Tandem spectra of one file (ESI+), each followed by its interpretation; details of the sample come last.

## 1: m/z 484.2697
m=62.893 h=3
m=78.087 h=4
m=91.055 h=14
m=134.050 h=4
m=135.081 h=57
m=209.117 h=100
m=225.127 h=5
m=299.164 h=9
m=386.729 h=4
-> C28H38NO6+; most likely C28H34O6 as [M+NH4]+. No structure assigned. Class: Benzene and substituted derivatives. Confidence 0.99. RT = 4.7 min.
Ranked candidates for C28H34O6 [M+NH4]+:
  CC(C)(c1ccc(OCC(O)CO)cc1)c1ccc(OCC(O)COCc2ccccc2)cc1 (in silico) (0.22)
  other (0.78)
Peak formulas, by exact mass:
  m/z 91.055 C7H7+
  m/z 135.081 C9H11O+
  m/z 209.117 C12H17O3+
  m/z 225.127 C16H17O+
  m/z 299.164 C19H23O3+

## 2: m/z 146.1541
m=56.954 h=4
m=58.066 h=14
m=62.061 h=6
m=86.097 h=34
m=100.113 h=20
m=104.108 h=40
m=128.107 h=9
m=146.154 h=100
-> C8H20NO+; most likely C8H19NO as [M+H]+. No structure assigned. Class: Organonitrogen compounds. Confidence 0.90. RT = 4.7 min.
Ranked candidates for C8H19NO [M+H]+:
  N-ethyl-N-propylpropan-1-amine oxide, CCC[N+]([O-])(CC)CCC (0.31)
  CCCC[N+](C)([O-])CCC (in silico) (0.06)
  other (0.63)
Peak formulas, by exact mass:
  m/z 58.066 C3H8N+ loss of C5H12O
  m/z 62.061 C2H8NO+ loss of C6H12
  m/z 86.097 C5H12N+ loss of C3H8O
  m/z 100.113 C6H14N+ loss of C2H6O
  m/z 104.108 C5H14NO+ loss of C3H6
  m/z 146.154 C8H20NO+ precursor

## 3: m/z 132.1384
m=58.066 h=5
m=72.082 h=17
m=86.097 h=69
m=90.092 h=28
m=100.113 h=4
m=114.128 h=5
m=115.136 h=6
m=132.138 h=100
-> Ion formula C7H18NO+; adduct and structure open. Class: Organonitrogen compounds. Confidence 1.00. RT = 4.7 min.
Peak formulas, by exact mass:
  m/z 58.066 C3H8N+ loss of C4H10O
  m/z 72.082 C4H10N+ loss of C3H8O
  m/z 86.097 C5H12N+ loss of C2H6O
  m/z 90.092 C4H12NO+ loss of C3H6
  m/z 100.113 C6H14N+ loss of CH4O
  m/z 114.128 C7H16N+ loss of H2O
  m/z 132.138 C7H18NO+ precursor

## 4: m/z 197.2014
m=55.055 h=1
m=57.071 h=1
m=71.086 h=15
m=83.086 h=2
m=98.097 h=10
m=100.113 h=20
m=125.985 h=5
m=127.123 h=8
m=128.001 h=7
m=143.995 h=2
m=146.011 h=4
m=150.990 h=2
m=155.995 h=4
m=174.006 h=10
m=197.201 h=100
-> Ion formula C12H25N2+; adduct and structure open. Confidence 0.99. RT = 4.8 min.
Peak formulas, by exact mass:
  m/z 55.055 C4H7+
  m/z 57.071 C4H9+
  m/z 71.086 C5H11+
  m/z 83.086 C6H11+
  m/z 98.097 C6H12N+ loss of C6H13N
  m/z 100.113 C6H14N+ loss of C6H11N
  m/z 127.123 C7H15N2+ loss of C5H10
  m/z 197.201 C12H25N2+ precursor

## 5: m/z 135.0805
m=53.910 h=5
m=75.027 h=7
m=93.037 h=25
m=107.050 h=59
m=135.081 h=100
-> Ion formula C9H11O+; adduct and structure open. Confidence 1.00. RT = 4.8 min.
Peak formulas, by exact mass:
  m/z 107.050 C7H7O+ loss of C2H4
  m/z 135.081 C9H11O+ precursor

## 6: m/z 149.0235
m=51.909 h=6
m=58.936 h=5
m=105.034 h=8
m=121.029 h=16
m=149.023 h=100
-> Ion formula C8H5O3+; adduct and structure open. Confidence 0.99. RT = 4.8 min.
Peak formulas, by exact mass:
  m/z 105.034 C7H5O+ loss of CO2
  m/z 121.029 C7H5O2+ loss of CO
  m/z 149.023 C8H5O3+ precursor

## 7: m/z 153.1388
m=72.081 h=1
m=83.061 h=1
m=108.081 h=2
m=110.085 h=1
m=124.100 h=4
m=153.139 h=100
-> Ion formula C9H17N2+; adduct and structure open. Confidence 0.99. RT = 4.8 min.
Peak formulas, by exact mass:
  m/z 72.081 C4H10N+ loss of C5H7N
  m/z 83.061 C4H7N2+ loss of C5H10
  m/z 108.081 C7H10N+ loss of C2H7N
  m/z 153.139 C9H17N2+ precursor

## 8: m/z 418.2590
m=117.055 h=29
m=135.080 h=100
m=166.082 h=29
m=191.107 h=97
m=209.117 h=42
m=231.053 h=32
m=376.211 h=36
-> Ion formula C24H36NO5+; adduct and structure open. Class: Benzene and substituted derivatives. Confidence 0.99. RT = 4.8 min.
Peak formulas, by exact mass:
  m/z 117.055 C5H9O3+
  m/z 135.080 C9H11O+
  m/z 191.107 C12H15O2+
  m/z 209.117 C12H17O3+
  m/z 231.053 C12H9NO4+•
  m/z 376.211 C21H30NO5+ loss of C3H6

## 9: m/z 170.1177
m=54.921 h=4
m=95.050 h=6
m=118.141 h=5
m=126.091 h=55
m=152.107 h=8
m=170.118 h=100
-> Ion formula C9H16NO2+; adduct and structure open. Confidence 0.99. RT = 4.8 min.
Peak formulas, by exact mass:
  m/z 95.050 C6H7O+ loss of C3H9NO
  m/z 126.091 C7H12NO+ loss of C2H4O
  m/z 152.107 C9H14NO+ loss of H2O
  m/z 170.118 C9H16NO2+ precursor

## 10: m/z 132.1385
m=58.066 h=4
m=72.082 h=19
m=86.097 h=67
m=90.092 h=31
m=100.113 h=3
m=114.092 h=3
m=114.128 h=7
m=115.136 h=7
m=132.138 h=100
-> C7H18NO+; most likely C7H17NO as [M+H]+. No structure assigned. Class: Organonitrogen compounds. Confidence 0.79. RT = 4.9 min.
Ranked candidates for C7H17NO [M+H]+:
  N-methyl-N-propylpropan-1-amine oxide, CCC[N+](C)([O-])CCC (in silico) (0.13)
  other (0.87)
Peak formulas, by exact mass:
  m/z 58.066 C3H8N+ loss of C4H10O
  m/z 72.082 C4H10N+ loss of C3H8O
  m/z 86.097 C5H12N+ loss of C2H6O
  m/z 90.092 C4H12NO+ loss of C3H6
  m/z 100.113 C6H14N+ loss of CH4O
  m/z 114.128 C7H16N+ loss of H2O
  m/z 132.138 C7H18NO+ precursor

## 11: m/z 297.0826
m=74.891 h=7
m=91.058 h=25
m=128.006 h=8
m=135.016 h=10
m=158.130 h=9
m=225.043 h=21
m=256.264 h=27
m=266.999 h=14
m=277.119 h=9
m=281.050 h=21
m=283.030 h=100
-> Unassigned. RT = 4.9 min

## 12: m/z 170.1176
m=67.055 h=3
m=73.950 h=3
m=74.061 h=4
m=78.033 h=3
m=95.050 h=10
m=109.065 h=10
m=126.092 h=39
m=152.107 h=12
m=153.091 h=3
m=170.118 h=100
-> Ion formula C9H16NO2+; adduct and structure open. Confidence 0.99. RT = 5.0 min.
Peak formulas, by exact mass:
  m/z 67.055 C5H7+
  m/z 74.061 C3H8NO+ loss of C6H8O
  m/z 78.033 C5H4N+ loss of C4H12O2
  m/z 95.050 C6H7O+ loss of C3H9NO
  m/z 109.065 C7H9O+ loss of C2H7NO
  m/z 126.092 C7H12NO+ loss of C2H4O
  m/z 152.107 C9H14NO+ loss of H2O
  m/z 153.091 C9H13O2+ loss of NH3
  m/z 170.118 C9H16NO2+ precursor

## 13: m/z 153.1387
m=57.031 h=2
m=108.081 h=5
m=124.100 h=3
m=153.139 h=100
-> Ion formula C9H17N2+; adduct and structure open. Confidence 0.97. RT = 5.0 min.
Peak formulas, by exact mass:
  m/z 108.081 C7H10N+ loss of C2H7N
  m/z 153.139 C9H17N2+ precursor

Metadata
Sample origin: Homo sapiens
MS platform: Thermo Scientific Q Exactive Orbitrap
Time: run-in end (before transplantation)
Treatment: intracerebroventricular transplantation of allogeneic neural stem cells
Material: cerebrospinal fluid
Clinical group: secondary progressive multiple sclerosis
Method: lipidomics positive mode
Sample: time group: REND
Title: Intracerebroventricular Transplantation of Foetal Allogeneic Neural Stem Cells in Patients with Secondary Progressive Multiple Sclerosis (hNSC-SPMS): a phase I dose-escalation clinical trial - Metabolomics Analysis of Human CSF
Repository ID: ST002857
